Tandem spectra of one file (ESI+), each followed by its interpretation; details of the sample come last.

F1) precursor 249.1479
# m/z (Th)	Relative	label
55.0528	0.264	C4H7+
67.0536	0.269	C5H7+
77.0377	0.350	C6H5+
79.0543	0.695	C6H7+
81.0716	0.245
91.0530	0.597	C7H7+
93.0687	0.214	C7H9+
105.0687	1.000	C8H9+
107.0799	0.187
117.0679	0.331	C9H9+
119.0840	0.267	C9H11+
128.0636	0.332
129.0660	0.365
131.0891	0.310
141.0666	0.290
143.0846	0.199	C11H11+
156.0912	0.188
157.0984	0.286
Likely formula C15H20O3 ([M+H]+, ion C15H21O3+). Class: Prenol lipids. Observed at 9 s.

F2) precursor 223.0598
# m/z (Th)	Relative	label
52.0303	0.089
76.0296	0.192
77.0384	0.513	C6H5+
78.0460	1.000
79.0529	0.120	C6H7+
81.0347	0.093
105.0329	0.447	C7H5O+
106.0404	0.279
107.0485	0.280	C7H7O+
117.0315	0.090	C8H5O+
123.0433	0.155	C7H7O2+
132.0194	0.130
133.0268	0.356	C8H5O2+ loss of C3H6O3
134.0345	0.440
150.0318	0.095
162.0281	0.400
179.0309	0.117
207.0237	0.118
Level 2: Isofraxidin | C11H10O5 | [M+H]+ | COc1cc2ccc(=O)oc2c(OC)c1O The isomer Fraxidin (COc1cc2ccc(=O)oc2c(O)c1OC) fits about as well. Belongs to Phenylpropanoids and polyketides > Coumarins and derivatives. Observed at 10 s.

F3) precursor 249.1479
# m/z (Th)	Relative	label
55.0569	0.229
77.0407	0.204
79.0534	0.460	C6H7+
81.0694	0.173	C6H9+
91.0544	1.000	C7H7+
92.0546	0.155
93.0684	0.223	C7H9+
98.9777	0.176
105.0706	0.496	C8H9+
115.0539	0.159	C9H7+
117.0704	0.230	C9H9+
119.0862	0.336	C9H11+
129.0707	0.183
130.0724	0.203
131.0839	0.295
154.0740	0.180
156.0869	0.190
159.0789	0.139	C11H11O+ loss of C4H10O2
Likely formula C15H20O3 ([M+H]+, ion C15H21O3+). Class: Prenol lipids. Observed at 11 s.

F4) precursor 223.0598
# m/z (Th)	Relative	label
66.0472	0.089
76.0299	0.172
77.0386	0.406	C6H5+
78.0462	1.000
79.0537	0.110	C6H7+
81.0338	0.117	C5H5O+
88.0310	0.105
89.0388	0.196	C7H5+
105.0326	0.439	C7H5O+
106.0414	0.257
107.0468	0.299
123.0443	0.113	C7H7O2+
132.0202	0.087
133.0275	0.217	C8H5O2+ loss of C3H6O3
134.0354	0.314
161.0203	0.097
162.0286	0.374
179.0301	0.076
Isofraxidin, C11H10O5, [M+H]+, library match (level 2). SMILES COc1cc2ccc(=O)oc2c(OC)c1O Could also be Fraxidin (COc1cc2ccc(=O)oc2c(O)c1OC). Observed at 14 s.

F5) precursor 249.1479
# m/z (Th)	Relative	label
55.0539	0.521	C4H7+
65.0378	0.237	C5H5+
67.0555	0.205
69.0683	0.270	C5H9+
77.0387	0.355	C6H5+
79.0529	0.211	C6H7+
91.0547	1.000	C7H7+
93.0708	0.278	C7H9+
103.0475	0.227
105.0681	0.762	C8H9+
107.0850	0.266	C8H11+
117.0659	0.237
119.0840	0.229	C9H11+
128.0639	0.323
129.0706	0.311
131.0836	0.279
142.0763	0.433
155.0881	0.258
Likely formula C15H20O3 ([M+H]+, ion C15H21O3+). Class: Prenol lipids. Observed at 15 s.

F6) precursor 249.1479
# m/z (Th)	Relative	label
69.0715	0.336
79.0543	0.879	C6H7+
91.0537	0.867	C7H7+
93.0705	0.365	C7H9+
105.0703	1.000	C8H9+
107.0839	0.346	C8H11+
117.0673	0.415
119.0845	0.988	C9H11+
121.0632	0.375	C8H9O+
121.0975	0.318
128.0613	0.449
129.0659	0.325
131.0809	0.364
145.1030	0.639
157.0996	0.511	C12H13+ loss of C3H8O3
158.0997	0.281
173.0940	0.286	C12H13O+ loss of C3H8O2
185.1278	0.246
The ion is C15H21O3+. Observed at 25 s.
Ranked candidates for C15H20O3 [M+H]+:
0.11 Micheliolide, C=C1C(=O)OC2C1CCC(C)=C1CCC(C)(O)C12
0.89 none of these

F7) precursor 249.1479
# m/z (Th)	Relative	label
55.0554	0.500	C4H7+
65.0388	0.258	C5H5+
77.0397	0.492	C6H5+
79.0523	0.507
80.0590	0.262
81.0677	0.351
91.0534	1.000	C7H7+
95.0822	0.253
103.0527	0.283	C8H7+
105.0694	0.714	C8H9+
115.0530	0.329	C9H7+
117.0707	0.264	C9H9+
119.0831	0.499
128.0590	0.309
131.0861	0.456
133.0997	0.282
142.0787	0.389
155.0834	0.284	C12H11+ loss of C3H10O3
Likely formula C15H20O3 ([M+H]+, ion C15H21O3+). Observed at 26 s.

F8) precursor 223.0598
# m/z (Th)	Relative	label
77.0385	0.227	C6H5+
78.0465	0.486
105.0338	0.143	C7H5O+
106.0397	0.252
107.0485	0.399	C7H7O+
133.0286	0.220	C8H5O2+ loss of C3H6O3
134.0350	0.380
135.0402	0.106
150.0297	0.091
161.0227	0.109	C9H5O3+ loss of C2H6O2
162.0299	1.000
163.0348	0.129
178.0244	0.104
179.0310	0.214
180.0394	0.078
190.0256	0.272
207.0268	0.293	C10H7O5+ loss of CH4
208.0327	0.111
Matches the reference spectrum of Isofraxidin. Formula C11H10O5, ion [M+H]+, structure COc1cc2ccc(=O)oc2c(OC)c1O. Ambiguous: Fraxidin (COc1cc2ccc(=O)oc2c(O)c1OC) fits too. Compound class: Phenylpropanoids and polyketides > Coumarins and derivatives. Observed at 27 s.

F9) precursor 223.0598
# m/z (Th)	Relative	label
52.0313	0.089
76.0319	0.142
77.0389	0.440	C6H5+
78.0458	1.000
81.0326	0.107	C5H5O+
89.0392	0.143	C7H5+
105.0332	0.253	C7H5O+
106.0415	0.248
107.0494	0.178	C7H7O+
123.0419	0.146	C7H7O2+
133.0253	0.175
134.0347	0.344
137.0205	0.079
150.0286	0.090
161.0217	0.092	C9H5O3+ loss of C2H6O2
162.0277	0.271
165.0203	0.080
179.0308	0.096
[M+H]+ of Isofraxidin (C11H10O5); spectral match. COc1cc2ccc(=O)oc2c(OC)c1O Ambiguous: Fraxidin (COc1cc2ccc(=O)oc2c(O)c1OC) fits too. (Phenylpropanoids and polyketides / Coumarins and derivatives). Observed at 27 s.

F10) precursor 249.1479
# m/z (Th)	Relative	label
67.0555	0.379	C5H7+
71.0471	0.376
81.0686	0.820	C6H9+
105.0679	0.715	C8H9+
107.0484	0.372	C7H7O+
107.0837	0.852	C8H11+
119.0836	0.998	C9H11+
123.1174	0.395	C9H15+
131.0855	0.433
145.0982	0.471
157.1012	0.505	C12H13+ loss of C3H8O3
159.1141	0.437
163.0739	0.619	C10H11O2+ loss of C5H10O
175.0738	0.388	C11H11O2+ loss of C4H10O
185.1311	1.000	C14H17+ loss of CH2O2 + H2O
189.0855	0.401
231.1400	0.515
249.1454	0.404	C15H21O3+ (precursor)
The ion is C15H21O3+. Observed at 28 s.

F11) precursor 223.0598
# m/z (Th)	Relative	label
76.0310	0.114
77.0389	0.543	C6H5+
78.0465	1.000
79.0519	0.138
89.0371	0.104	C7H5+
92.0253	0.059
94.0403	0.067
105.0332	0.375	C7H5O+
106.0408	0.174
107.0496	0.169	C7H7O+
116.0219	0.070
123.0428	0.107	C7H7O2+
133.0275	0.263	C8H5O2+ loss of C3H6O3
134.0345	0.418
161.0216	0.084	C9H5O3+ loss of C2H6O2
162.0294	0.345
179.0303	0.069
207.0257	0.074
[M+H]+, C11H10O5, COc1cc2ccc(=O)oc2c(OC)c1O, Isofraxidin [level 2] The isomer Fraxidin (COc1cc2ccc(=O)oc2c(O)c1OC) fits about as well. (Coumarins and derivatives). Observed at 31 s.

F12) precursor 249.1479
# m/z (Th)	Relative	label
55.0548	0.204	C4H7+
67.0549	0.340	C5H7+
77.0402	0.213
79.0535	0.372	C6H7+
91.0538	1.000	C7H7+
92.0545	0.129
93.0721	0.117
98.9808	0.129
105.0690	0.698	C8H9+
115.0533	0.406	C9H7+
117.0699	0.371	C9H9+
119.0839	0.203	C9H11+
128.0574	0.245
129.0683	0.301
131.0786	0.139
143.0822	0.211
146.1027	0.116
155.0860	0.130	C12H11+ loss of C3H10O3
Likely formula C15H20O3 ([M+H]+, ion C15H21O3+). Class: Prenol lipids. Observed at 32 s.

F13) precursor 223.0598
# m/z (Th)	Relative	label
66.0475	0.052
76.0315	0.101
77.0385	0.425	C6H5+
78.0460	1.000
79.0523	0.136
89.0368	0.093	C7H5+
105.0335	0.294	C7H5O+
106.0404	0.270
107.0495	0.191	C7H7O+
116.0244	0.053
123.0414	0.131
133.0272	0.261	C8H5O2+ loss of C3H6O3
134.0340	0.398
135.0404	0.062
161.0186	0.065
162.0285	0.250
179.0314	0.059	C9H7O4+ loss of C2H4O
207.0283	0.080	C10H7O5+ loss of CH4
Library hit: Isofraxidin; C11H10O5; [M+H]+; COc1cc2ccc(=O)oc2c(OC)c1O. Could also be Fraxidin (COc1cc2ccc(=O)oc2c(O)c1OC). Observed at 35 s.

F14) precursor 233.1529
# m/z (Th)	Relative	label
55.0523	0.264
77.0378	0.578	C6H5+
79.0531	1.000	C6H7+
81.0686	0.333	C6H9+
91.0542	0.855	C7H7+
92.0552	0.544
93.0706	0.334	C7H9+
105.0698	0.990	C8H9+
115.0519	0.406
117.0693	0.354	C9H9+
128.0617	0.622
131.0864	0.625
133.1035	0.280
141.0671	0.273
142.0743	0.275
143.0856	0.283	C11H11+ loss of C4H10O2
144.0769	0.268
145.1050	0.407
The ion is C15H21O2+. Observed at 41 s.

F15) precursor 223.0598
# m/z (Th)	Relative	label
66.0462	0.123
76.0298	0.100
77.0384	0.422	C6H5+
78.0460	1.000
79.0530	0.158	C6H7+
81.0328	0.088	C5H5O+
88.0295	0.076
89.0384	0.099	C7H5+
105.0323	0.246	C7H5O+
106.0409	0.238
107.0482	0.223	C7H7O+
123.0418	0.155
133.0269	0.346	C8H5O2+ loss of C3H6O3
134.0359	0.274
150.0279	0.083
162.0314	0.216
165.0172	0.089	C8H5O4+ loss of C3H6O
207.0271	0.091	C10H7O5+ loss of CH4
[M+H]+ of Isofraxidin (C11H10O5); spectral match. COc1cc2ccc(=O)oc2c(OC)c1O The isomer Fraxidin (COc1cc2ccc(=O)oc2c(O)c1OC) fits about as well. Compound class: Coumarins and derivatives. Observed at 44 s.

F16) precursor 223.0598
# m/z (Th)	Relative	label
65.0394	0.083
66.0464	0.083
76.0307	0.190
77.0386	0.454	C6H5+
78.0464	1.000
79.0521	0.126
81.0319	0.083	C5H5O+
89.0387	0.063	C7H5+
105.0335	0.389	C7H5O+
106.0407	0.213
107.0472	0.168	C7H7O+
123.0427	0.165	C7H7O2+
133.0266	0.262	C8H5O2+ loss of C3H6O3
134.0354	0.412
161.0190	0.069
162.0278	0.280
178.0245	0.079
179.0296	0.104
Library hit: Isofraxidin; C11H10O5; [M+H]+; COc1cc2ccc(=O)oc2c(OC)c1O. Ambiguous: Fraxidin (COc1cc2ccc(=O)oc2c(O)c1OC) fits too. Observed at 47 s.

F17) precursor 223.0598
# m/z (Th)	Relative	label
66.0456	0.088
76.0292	0.094
77.0383	0.453	C6H5+
78.0466	1.000
79.0522	0.149
89.0364	0.146
105.0337	0.350	C7H5O+
106.0405	0.166
107.0469	0.169
118.0368	0.081
123.0432	0.209	C7H7O2+
132.0208	0.107
133.0264	0.318	C8H5O2+ loss of C3H6O3
134.0345	0.360
135.0413	0.080
161.0221	0.092	C9H5O3+ loss of C2H6O2
162.0298	0.290
179.0322	0.096	C9H7O4+ loss of C2H4O
[M+H]+ of Isofraxidin (C11H10O5); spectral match. COc1cc2ccc(=O)oc2c(OC)c1O The isomer Fraxidin (COc1cc2ccc(=O)oc2c(O)c1OC) fits about as well. (Coumarins and derivatives). Observed at 50 s.

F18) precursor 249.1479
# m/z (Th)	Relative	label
55.0546	0.410	C4H7+
67.0564	0.168
77.0381	0.169	C6H5+
79.0537	0.359	C6H7+
81.0683	0.199	C6H9+
91.0531	1.000	C7H7+
93.0705	0.351	C7H9+
103.0513	0.149
105.0693	0.699	C8H9+
107.0491	0.150	C7H7O+
107.0868	0.145
119.0811	0.238
129.0690	0.272
130.0695	0.167
143.0856	0.175	C11H11+
144.0870	0.144
145.1040	0.132
155.0863	0.212	C12H11+ loss of C3H10O3
Likely formula C15H20O3 ([M+H]+, ion C15H21O3+). Class: Prenol lipids. Observed at 52 s.

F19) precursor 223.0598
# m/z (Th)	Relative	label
76.0309	0.193
77.0377	0.479	C6H5+
78.0467	1.000
79.0540	0.123	C6H7+
88.0322	0.089
89.0399	0.123
105.0330	0.353	C7H5O+
106.0407	0.312
107.0486	0.252	C7H7O+
116.0244	0.083
123.0438	0.201	C7H7O2+
133.0274	0.418	C8H5O2+ loss of C3H6O3
134.0345	0.347
135.0414	0.107
137.0208	0.089
161.0223	0.089	C9H5O3+ loss of C2H6O2
162.0291	0.342
179.0322	0.152	C9H7O4+ loss of C2H4O
[M+H]+, C11H10O5, COc1cc2ccc(=O)oc2c(OC)c1O, Isofraxidin [level 2] Alternative with the same formula: Fraxidin (COc1cc2ccc(=O)oc2c(O)c1OC). (Coumarins and derivatives). Observed at 54 s.

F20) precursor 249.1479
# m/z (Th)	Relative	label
55.0556	0.246
67.0536	0.232	C5H7+
68.0589	0.142
69.0696	0.197	C5H9+
77.0386	0.487	C6H5+
79.0548	0.196	C6H7+
81.0715	0.280
91.0535	1.000	C7H7+
103.0554	0.236
105.0694	0.792	C8H9+
109.0616	0.354
116.0609	0.356
117.0698	0.283	C9H9+
119.0831	0.626
128.0607	0.282
142.0761	0.344
146.1023	0.166
156.0917	0.148
Likely formula C15H20O3 ([M+H]+, ion C15H21O3+). Observed at 55 s.
Ranked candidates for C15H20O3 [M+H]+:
0.12 Atractylenolide III, C=C1CCCC2(C)CC3(O)OC(=O)C(C)=C3CC12
0.88 none of these

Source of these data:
Organism or sample type: Sarcandra hainanensis
Acquired on: 6520B Q-TOF LC/MS
Preparation in this study: Plant extract analysed by UPLC-MS/MS on an Agilent 6520B Q-TOF in positive mode, with separate acquisitions for precursor ranges 200-400, 400-600 and 600-1000.
Material: plant extract
Study: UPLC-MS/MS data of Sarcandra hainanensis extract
